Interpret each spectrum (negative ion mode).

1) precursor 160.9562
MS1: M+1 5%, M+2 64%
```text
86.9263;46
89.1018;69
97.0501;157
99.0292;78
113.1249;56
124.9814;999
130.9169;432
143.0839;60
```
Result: The ion is C6H3Cl2O-. Possibly formed in the source. Confidence 0.94. Elutes at 32.1 min. Energy setting: 35.

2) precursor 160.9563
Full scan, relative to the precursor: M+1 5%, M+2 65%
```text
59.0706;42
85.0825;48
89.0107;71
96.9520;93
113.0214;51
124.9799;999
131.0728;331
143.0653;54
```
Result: The ion is C6H3Cl2O-. Possibly formed in the source. Confidence 0.93. Elutes at 33.8 min. Energy setting: 35.

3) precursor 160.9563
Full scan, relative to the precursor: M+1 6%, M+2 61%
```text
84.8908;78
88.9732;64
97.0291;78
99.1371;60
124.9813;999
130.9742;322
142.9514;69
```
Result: The ion is C6H3Cl2O-. Possibly formed in the source. Confidence 0.92. Elutes at 35.0 min. Energy setting: 35.

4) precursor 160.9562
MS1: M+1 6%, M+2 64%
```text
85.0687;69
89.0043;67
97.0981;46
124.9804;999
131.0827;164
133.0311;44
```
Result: The ion is C6H3Cl2O-. Possibly formed in the source. Confidence 0.93. Elutes at 37.1 min. Energy setting: 35.

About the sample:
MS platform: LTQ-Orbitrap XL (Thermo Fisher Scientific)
Sample metadata: blank or medium control
Data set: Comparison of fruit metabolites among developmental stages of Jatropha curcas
